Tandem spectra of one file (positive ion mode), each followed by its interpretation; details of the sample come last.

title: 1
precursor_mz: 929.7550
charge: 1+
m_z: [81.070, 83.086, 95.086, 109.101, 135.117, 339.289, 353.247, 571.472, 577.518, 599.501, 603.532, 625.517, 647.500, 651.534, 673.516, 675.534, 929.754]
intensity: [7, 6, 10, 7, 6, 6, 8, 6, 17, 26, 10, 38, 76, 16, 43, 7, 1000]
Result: Ion formula probably C59H102NaO6+. RT = 17.2 min Collision energy 25.
Peak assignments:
  81.070 = C6H9+
  83.086 = C6H11+
  95.086 = C7H11+
  109.101 = C8H13+
  135.117 = C10H15+
  339.289 = C21H39O3+
  353.247 = C22H34NaO2+
  599.501 = C37H68NaO4+
  603.532 = C37H72NaO4+
  625.517 = C39H70NaO4+
  647.500 = C41H68NaO4+
  673.516 = C43H70NaO4+
  929.754 = precursor

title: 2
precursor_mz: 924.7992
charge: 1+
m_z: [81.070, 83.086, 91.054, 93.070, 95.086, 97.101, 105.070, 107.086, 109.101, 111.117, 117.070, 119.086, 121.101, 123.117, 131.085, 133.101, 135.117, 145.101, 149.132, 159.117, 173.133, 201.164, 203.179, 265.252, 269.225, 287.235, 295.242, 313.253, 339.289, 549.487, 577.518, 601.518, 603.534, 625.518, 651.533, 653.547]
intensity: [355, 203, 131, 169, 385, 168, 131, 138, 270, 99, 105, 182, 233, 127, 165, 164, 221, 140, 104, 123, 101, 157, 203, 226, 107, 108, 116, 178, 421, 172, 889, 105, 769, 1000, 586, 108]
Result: triacylglycerol; TG 56:6; C59H102O6; [M+NH4]+. RT = 17.2 min Collision energy 25.
Peak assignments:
  81.070 = C6H9+
  83.086 = C6H11+
  91.054 = C7H7+
  93.070 = C7H9+
  95.086 = C7H11+
  97.101 = C7H13+
  105.070 = C8H9+
  107.086 = C8H11+
  109.101 = C8H13+
  111.117 = C8H15+
  117.070 = C9H9+
  119.086 = C9H11+
  121.101 = C9H13+
  123.117 = C9H15+
  131.085 = C10H11+
  133.101 = C10H13+
  135.117 = C10H15+
  145.101 = C11H13+
  149.132 = C11H17+
  159.117 = C12H15+
  173.133 = C13H17+
  201.164 = C15H21+
  203.179 = C15H23+
  265.252 = C18H33O+
  295.242 = C22H31+
  313.253 = C22H33O+
  339.289 = C21H39O3+
  549.487 = C35H65O4+
  577.518 = C37H69O4+
  601.518 = C39H69O4+
  603.534 = C39H71O4+
  625.518 = C41H69O4+

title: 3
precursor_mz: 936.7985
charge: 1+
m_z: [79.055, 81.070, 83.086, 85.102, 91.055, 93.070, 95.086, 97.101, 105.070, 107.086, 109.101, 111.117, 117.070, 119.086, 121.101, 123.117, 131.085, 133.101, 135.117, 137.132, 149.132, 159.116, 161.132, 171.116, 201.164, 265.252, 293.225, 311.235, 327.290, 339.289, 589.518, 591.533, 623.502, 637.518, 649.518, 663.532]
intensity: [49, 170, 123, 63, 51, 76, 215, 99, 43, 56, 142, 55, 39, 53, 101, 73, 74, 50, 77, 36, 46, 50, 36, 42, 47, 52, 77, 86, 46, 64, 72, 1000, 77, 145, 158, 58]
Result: Ion C60H106NO6+, likely [M+NH4]+ of C60H102O6; structure open. Class: Glycerolipids. Confidence 0.97. RT = 17.2 min Collision energy 25.
Peak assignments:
  79.055 = C6H7+
  81.070 = C6H9+
  83.086 = C6H11+
  85.102 = C6H13+
  91.055 = C7H7+
  93.070 = C7H9+
  95.086 = C7H11+
  97.101 = C7H13+
  105.070 = C8H9+
  107.086 = C8H11+
  109.101 = C8H13+
  111.117 = C8H15+
  119.086 = C9H11+
  121.101 = C9H13+
  123.117 = C9H15+
  131.085 = C10H11+
  133.101 = C10H13+
  135.117 = C10H15+
  149.132 = C11H17+
  159.116 = C12H15+
  171.116 = C13H15+
  201.164 = C15H21+
  265.252 = C18H33O+
  327.290 = C20H39O3+
  339.289 = C21H39O3+
  589.518 = C38H69O4+
  591.533 = C38H71O4+
  637.518 = C42H69O4+
  649.518 = C43H69O4+

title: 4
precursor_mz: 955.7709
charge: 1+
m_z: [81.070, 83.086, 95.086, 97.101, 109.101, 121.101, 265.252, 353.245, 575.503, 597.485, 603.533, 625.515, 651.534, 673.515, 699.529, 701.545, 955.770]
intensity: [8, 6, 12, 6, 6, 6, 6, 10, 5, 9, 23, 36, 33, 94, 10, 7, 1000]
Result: Ion C61H104NaO6+, likely [M+Na]+ of C61H104O6; structure open. Class: Glycerolipids. Confidence 0.98. RT = 17.2 min Collision energy 25.
Peak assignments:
  81.070 = C6H9+
  83.086 = C6H11+
  95.086 = C7H11+
  97.101 = C7H13+
  109.101 = C8H13+
  121.101 = C9H13+
  265.252 = C18H33O+
  353.245 = C22H34NaO2+
  597.485 = C37H66NaO4+
  603.533 = C37H72NaO4+
  625.515 = C39H70NaO4+
  673.515 = C43H70NaO4+
  955.770 = precursor

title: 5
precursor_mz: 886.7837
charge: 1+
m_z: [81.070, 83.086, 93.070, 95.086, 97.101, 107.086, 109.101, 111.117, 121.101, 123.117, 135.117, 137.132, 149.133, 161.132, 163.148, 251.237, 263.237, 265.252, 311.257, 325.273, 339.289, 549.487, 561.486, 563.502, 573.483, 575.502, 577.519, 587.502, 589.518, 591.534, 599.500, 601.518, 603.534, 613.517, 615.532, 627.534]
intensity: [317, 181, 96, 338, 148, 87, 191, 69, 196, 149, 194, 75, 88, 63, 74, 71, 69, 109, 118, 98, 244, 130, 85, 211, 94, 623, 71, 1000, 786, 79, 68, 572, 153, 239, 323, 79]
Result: Lipid: TG 53:4 (C56H100O6, [M+NH4]+). Sum composition; the individual chains are not resolved. RT = 17.2 min Collision energy 25.
Peak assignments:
  81.070 = C6H9+
  83.086 = C6H11+
  93.070 = C7H9+
  95.086 = C7H11+
  97.101 = C7H13+
  107.086 = C8H11+
  109.101 = C8H13+
  111.117 = C8H15+
  121.101 = C9H13+
  123.117 = C9H15+
  135.117 = C10H15+
  137.132 = C10H17+
  149.133 = C11H17+
  161.132 = C12H17+
  163.148 = C12H19+
  251.237 = C17H31O+
  263.237 = C18H31O+
  265.252 = C18H33O+
  325.273 = C20H37O3+
  339.289 = C21H39O3+
  549.487 = C35H65O4+
  575.502 = C37H67O4+
  577.519 = C37H69O4+
  587.502 = C38H67O4+
  589.518 = C38H69O4+
  591.534 = C38H71O4+
  601.518 = C39H69O4+
  603.534 = C39H71O4+
  627.534 = C41H71O4+

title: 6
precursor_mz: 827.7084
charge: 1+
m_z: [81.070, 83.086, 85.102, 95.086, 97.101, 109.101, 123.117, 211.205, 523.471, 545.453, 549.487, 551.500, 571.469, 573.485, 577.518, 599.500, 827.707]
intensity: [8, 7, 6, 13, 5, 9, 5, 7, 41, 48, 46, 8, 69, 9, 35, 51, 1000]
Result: Ion C51H96NaO6+, likely [M+Na]+ of C51H96O6; structure open. Class: Glycerolipids. Confidence 0.98. RT = 17.2 min Collision energy 25.
Peak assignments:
  81.070 = C6H9+
  83.086 = C6H11+
  85.102 = C6H13+
  95.086 = C7H11+
  97.101 = C7H13+
  109.101 = C8H13+
  123.117 = C9H15+
  211.205 = C14H27O+
  545.453 = C33H62NaO4+
  551.500 = C33H68NaO4+
  571.469 = C35H64NaO4+
  573.485 = C35H66NaO4+
  599.500 = C37H68NaO4+
  827.707 = precursor

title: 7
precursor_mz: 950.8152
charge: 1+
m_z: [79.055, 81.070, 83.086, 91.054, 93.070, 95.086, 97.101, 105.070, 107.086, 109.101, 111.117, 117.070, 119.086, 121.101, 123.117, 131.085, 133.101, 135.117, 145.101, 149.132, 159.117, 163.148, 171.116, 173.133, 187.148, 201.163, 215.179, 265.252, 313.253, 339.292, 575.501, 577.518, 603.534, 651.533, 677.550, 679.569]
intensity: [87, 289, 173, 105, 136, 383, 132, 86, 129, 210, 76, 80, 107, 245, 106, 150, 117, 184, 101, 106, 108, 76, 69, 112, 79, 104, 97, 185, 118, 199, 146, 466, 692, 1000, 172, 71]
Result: [M+NH4]+ of TG 58:7, C61H104O6 (rule-based lipid annotation). RT = 17.2 min Collision energy 25.
Peak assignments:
  79.055 = C6H7+
  81.070 = C6H9+
  83.086 = C6H11+
  91.054 = C7H7+
  93.070 = C7H9+
  95.086 = C7H11+
  97.101 = C7H13+
  105.070 = C8H9+
  107.086 = C8H11+
  109.101 = C8H13+
  111.117 = C8H15+
  117.070 = C9H9+
  119.086 = C9H11+
  121.101 = C9H13+
  123.117 = C9H15+
  131.085 = C10H11+
  133.101 = C10H13+
  135.117 = C10H15+
  145.101 = C11H13+
  149.132 = C11H17+
  159.117 = C12H15+
  163.148 = C12H19+
  171.116 = C13H15+
  173.133 = C13H17+
  187.148 = C14H19+
  201.163 = C15H21+
  215.179 = C16H23+
  265.252 = C18H33O+
  313.253 = C22H33O+
  339.292 = C24H37N+•
  577.518 = C37H69O4+
  603.534 = C39H71O4+
  651.533 = C43H71O4+
  677.550 = C45H73O4+

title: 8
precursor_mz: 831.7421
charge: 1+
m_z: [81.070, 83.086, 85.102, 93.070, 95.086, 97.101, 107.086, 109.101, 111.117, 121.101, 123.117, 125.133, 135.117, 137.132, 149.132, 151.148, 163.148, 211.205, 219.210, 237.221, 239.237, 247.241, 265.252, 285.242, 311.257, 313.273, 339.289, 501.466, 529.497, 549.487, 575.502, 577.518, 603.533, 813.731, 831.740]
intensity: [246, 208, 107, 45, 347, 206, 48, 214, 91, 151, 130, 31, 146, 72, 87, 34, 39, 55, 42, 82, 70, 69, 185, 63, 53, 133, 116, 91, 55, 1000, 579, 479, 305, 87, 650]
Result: Ion C53H99O6+, likely [M+H]+ of C53H98O6; structure open. Class: Glycerolipids. Confidence 0.99. RT = 17.3 min Collision energy 25.
Peak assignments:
  81.070 = C6H9+
  83.086 = C6H11+
  85.102 = C6H13+
  93.070 = C7H9+
  95.086 = C7H11+
  97.101 = C7H13+
  107.086 = C8H11+
  109.101 = C8H13+
  111.117 = C8H15+
  121.101 = C9H13+
  123.117 = C9H15+
  135.117 = C10H15+
  137.132 = C10H17+
  149.132 = C11H17+
  211.205 = C14H27O+
  219.210 = C16H27+
  237.221 = C16H29O+
  239.237 = C16H31O+
  247.241 = C18H31+
  265.252 = C18H33O+
  285.242 = C17H33O3+
  313.273 = C19H37O3+
  339.289 = C21H39O3+
  501.466 = C34H61O2+
  549.487 = C35H65O4+
  575.502 = C37H67O4+
  603.533 = C39H71O4+
  813.731 = C53H97O5+
  831.740 = precursor

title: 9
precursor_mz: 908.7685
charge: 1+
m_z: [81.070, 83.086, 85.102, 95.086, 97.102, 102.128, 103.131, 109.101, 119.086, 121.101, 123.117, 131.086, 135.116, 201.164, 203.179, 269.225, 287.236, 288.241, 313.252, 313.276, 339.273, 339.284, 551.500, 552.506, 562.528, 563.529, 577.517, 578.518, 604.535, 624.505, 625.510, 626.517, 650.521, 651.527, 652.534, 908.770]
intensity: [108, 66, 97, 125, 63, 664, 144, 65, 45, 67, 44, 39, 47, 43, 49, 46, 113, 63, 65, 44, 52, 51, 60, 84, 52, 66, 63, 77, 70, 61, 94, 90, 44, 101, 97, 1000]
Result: Composition C58H102NO6+; not identified further. Class: Glycerolipids. Confidence 0.97. RT = 17.3 min Collision energy 25.
Peak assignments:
  81.070 = C6H9+
  83.086 = C6H11+
  85.102 = C6H13+
  95.086 = C7H11+
  97.102 = C7H13+
  109.101 = C8H13+
  119.086 = C9H11+
  121.101 = C9H13+
  123.117 = C9H15+
  131.086 = C10H11+
  135.116 = C10H15+
  201.164 = C15H21+
  203.179 = C15H23+
  626.517 = C40H68NO4+
  908.770 = precursor

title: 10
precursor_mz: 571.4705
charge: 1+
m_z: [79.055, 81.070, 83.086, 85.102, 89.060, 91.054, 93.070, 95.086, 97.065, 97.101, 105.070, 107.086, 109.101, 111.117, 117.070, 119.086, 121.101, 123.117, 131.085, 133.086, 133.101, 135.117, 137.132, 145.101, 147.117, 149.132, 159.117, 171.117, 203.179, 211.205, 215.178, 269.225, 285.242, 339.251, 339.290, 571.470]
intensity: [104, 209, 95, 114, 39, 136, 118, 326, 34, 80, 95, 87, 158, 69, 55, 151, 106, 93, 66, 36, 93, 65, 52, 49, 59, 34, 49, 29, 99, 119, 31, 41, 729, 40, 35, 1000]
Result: Composition C37H63O4+; not identified further. Class: Glycerolipids. Confidence 0.98. RT = 17.3 min Collision energy 25.
Peak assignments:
  79.055 = C6H7+
  81.070 = C6H9+
  83.086 = C6H11+
  85.102 = C6H13+
  91.054 = C7H7+
  93.070 = C7H9+
  95.086 = C7H11+
  97.065 = C6H9O+
  97.101 = C7H13+
  105.070 = C8H9+
  107.086 = C8H11+
  109.101 = C8H13+
  111.117 = C8H15+
  117.070 = C9H9+
  119.086 = C9H11+
  121.101 = C9H13+
  123.117 = C9H15+
  131.085 = C10H11+
  133.101 = C10H13+
  135.117 = C10H15+
  137.132 = C10H17+
  145.101 = C11H13+
  147.117 = C11H15+
  149.132 = C11H17+
  159.117 = C12H15+
  171.117 = C13H15+
  203.179 = C15H23+
  211.205 = C14H27O+
  285.242 = C17H33O3+
  339.290 = C21H39O3+
  571.470 = precursor

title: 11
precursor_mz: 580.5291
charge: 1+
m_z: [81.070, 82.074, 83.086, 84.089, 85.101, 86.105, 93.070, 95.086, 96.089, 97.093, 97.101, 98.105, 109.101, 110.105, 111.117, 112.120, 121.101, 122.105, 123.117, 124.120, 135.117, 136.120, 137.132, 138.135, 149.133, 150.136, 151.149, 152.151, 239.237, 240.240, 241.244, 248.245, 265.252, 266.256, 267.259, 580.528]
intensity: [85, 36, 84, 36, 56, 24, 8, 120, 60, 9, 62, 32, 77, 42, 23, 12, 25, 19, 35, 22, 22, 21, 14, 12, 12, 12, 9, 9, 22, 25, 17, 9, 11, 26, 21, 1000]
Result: Composition C36H70NO4+; not identified further. This ion alone may not settle the call. Confidence 0.95. RT = 17.3 min Collision energy 25.
Peak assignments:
  81.070 = C6H9+
  83.086 = C6H11+
  85.101 = C6H13+
  93.070 = C7H9+
  95.086 = C7H11+
  97.101 = C7H13+
  109.101 = C8H13+
  111.117 = C8H15+
  121.101 = C9H13+
  123.117 = C9H15+
  135.117 = C10H15+
  137.132 = C10H17+
  149.133 = C11H17+
  151.149 = C11H19+
  239.237 = C16H31O+
  265.252 = C18H33O+
  580.528 = precursor

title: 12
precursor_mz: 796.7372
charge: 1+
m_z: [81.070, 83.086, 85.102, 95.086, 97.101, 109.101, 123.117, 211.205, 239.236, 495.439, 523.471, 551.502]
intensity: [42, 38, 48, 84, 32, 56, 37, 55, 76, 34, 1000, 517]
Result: Level 3: TG 46:0 | C49H94O6 | [M+NH4]+. RT = 17.3 min Collision energy 25.
Peak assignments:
  81.070 = C6H9+
  85.102 = C6H13+
  95.086 = C7H11+
  109.101 = C8H13+
  211.205 = C14H27O+
  239.236 = C16H31O+
  523.471 = C33H63O4+
  551.502 = C35H67O4+

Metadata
Organism: Homo sapiens
Acquired on: ABI Sciex 6600 TripleTOF
Material: Cultured cells
Strain: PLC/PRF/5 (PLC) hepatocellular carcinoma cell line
Genotype: wild type
This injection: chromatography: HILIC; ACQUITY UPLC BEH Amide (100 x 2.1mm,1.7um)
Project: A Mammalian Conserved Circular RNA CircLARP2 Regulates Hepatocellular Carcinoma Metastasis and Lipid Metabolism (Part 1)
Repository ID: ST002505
